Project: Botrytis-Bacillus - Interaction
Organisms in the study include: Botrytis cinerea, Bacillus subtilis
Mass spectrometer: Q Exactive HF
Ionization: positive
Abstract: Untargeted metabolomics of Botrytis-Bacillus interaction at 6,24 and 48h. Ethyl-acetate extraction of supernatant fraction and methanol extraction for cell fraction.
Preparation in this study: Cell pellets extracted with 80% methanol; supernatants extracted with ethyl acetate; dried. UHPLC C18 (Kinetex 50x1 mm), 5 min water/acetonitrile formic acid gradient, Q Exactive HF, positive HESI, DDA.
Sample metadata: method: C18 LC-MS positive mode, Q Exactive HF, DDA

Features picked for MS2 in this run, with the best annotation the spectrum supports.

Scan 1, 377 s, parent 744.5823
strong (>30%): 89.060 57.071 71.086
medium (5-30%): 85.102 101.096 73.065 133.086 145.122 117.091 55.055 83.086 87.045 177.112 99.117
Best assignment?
Assigned ions: 89.060 C4H9O2+, 71.086 C5H11+, 57.071 C4H9+. C38H82NO12+; most likely C38H78O12 as [M+NH4]+. No structure assigned.
Structure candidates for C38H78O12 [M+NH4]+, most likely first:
CCCCCCCCCCCCOCCOCCOCCOCCOCCOCCOCCOCCOCCOCCOCCOCCCC (0.48)
CCCCCCCCCCCCCCCCOCCOCCOCCOCCOCCOCCOCCOCCOCCOCCOCCO (0.14)
other (0.38)

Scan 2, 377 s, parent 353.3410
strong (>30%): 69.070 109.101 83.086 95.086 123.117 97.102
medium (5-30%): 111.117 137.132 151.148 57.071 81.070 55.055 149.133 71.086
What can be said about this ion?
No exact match. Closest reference: FA 22:1 ([M+H]+ 339.3258), shifted by +14.0157 (+CH2). Likely C23H44O2, observed as [M+H]+. Likely change: one more CH2 (methylated form or homolog).

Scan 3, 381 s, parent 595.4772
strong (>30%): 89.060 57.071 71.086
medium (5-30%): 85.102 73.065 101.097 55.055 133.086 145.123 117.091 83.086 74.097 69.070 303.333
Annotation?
Fragments: 85.102 C6H13+, 73.065 C4H9O+, 71.086 C5H11+, 57.071 C4H9+. The ion is C32H67O9+. Class: Organooxygen compounds.

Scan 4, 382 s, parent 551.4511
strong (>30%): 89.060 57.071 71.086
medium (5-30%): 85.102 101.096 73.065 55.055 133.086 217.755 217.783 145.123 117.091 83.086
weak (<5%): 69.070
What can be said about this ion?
The ion is C30H63O8+.

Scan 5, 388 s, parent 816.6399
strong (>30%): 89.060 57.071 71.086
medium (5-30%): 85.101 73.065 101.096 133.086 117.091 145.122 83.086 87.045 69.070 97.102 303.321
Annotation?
C42H90NO13+; most likely C42H86O13 as [M+NH4]+. No structure assigned. Class: Organooxygen compounds.
Structure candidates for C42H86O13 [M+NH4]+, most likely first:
CCCCCCCCCCCCCCCCCCOCCOCCOCCOCCOCCOCCOCCOCCOCCOCCOCCOCCO (0.49)
other (0.51)

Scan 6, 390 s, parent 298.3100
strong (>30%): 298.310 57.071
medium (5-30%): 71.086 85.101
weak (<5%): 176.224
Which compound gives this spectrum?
Fragments: 85.101 C6H13+, 71.086 C5H11+, 57.071 C4H9+. The ion is C19H40NO+.

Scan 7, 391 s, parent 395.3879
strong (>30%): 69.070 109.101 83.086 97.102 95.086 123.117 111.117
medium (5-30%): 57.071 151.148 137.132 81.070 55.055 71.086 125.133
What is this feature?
Fragments: 109.101 C8H13+, 97.102 C7H13+, 83.086 C6H11+, 69.070 C5H9+. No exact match. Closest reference: FA 22:1 ([M+H]+ 339.3258), shifted by +56.0626 (+C4H8). Formula C26H50O2, [M+H]+. Probably C4H8 more (longer chain); the site is not known. The formula is firmer than the structure.

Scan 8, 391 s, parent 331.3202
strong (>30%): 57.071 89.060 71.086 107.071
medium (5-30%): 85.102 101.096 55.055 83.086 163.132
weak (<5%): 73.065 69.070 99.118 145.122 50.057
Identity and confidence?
Fragment formulas: 71.086 C5H11+, 57.071 C4H9+. C20H43O3+; most likely C20H42O3 as [M+H]+. No structure assigned.
Structure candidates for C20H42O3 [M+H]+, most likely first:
1-[2-(2-butoxyethoxy)ethoxy]dodecane, CCCCCCCCCCCCOCCOCCOCCCC (0.49)
2-(2-hexadecoxyethoxy)ethanol, CCCCCCCCCCCCCCCCOCCOCCO (0.09)
other (0.42)

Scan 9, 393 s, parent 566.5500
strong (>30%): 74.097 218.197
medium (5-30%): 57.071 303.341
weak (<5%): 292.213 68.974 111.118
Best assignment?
The ion is C36H72NO3+.

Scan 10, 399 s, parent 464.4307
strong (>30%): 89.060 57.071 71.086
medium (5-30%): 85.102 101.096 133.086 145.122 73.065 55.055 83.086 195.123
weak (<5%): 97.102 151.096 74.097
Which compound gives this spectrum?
Main product ions: 101.096 C6H13O+, 85.102 C6H13+, 71.086 C5H11+, 57.071 C4H9+. C26H58NO5+; most likely C26H54O5 as [M+NH4]+. No structure assigned.
Structure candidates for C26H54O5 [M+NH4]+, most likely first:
CCCCCCCCCCCCCCOCCOCCOCCOCCOCCCC (in silico) (0.20)
other (0.80)

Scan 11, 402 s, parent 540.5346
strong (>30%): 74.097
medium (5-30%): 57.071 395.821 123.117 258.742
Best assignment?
The ion is C34H70NO3+.

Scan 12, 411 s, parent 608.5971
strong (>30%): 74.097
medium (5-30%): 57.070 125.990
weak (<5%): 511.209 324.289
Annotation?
The ion is C39H78NO3+.

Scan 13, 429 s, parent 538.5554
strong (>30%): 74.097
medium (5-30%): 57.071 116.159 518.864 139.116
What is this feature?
The ion is C35H72NO2+.

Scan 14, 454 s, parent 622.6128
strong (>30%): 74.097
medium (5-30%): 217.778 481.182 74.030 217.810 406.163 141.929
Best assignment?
The ion is C40H80NO3+.
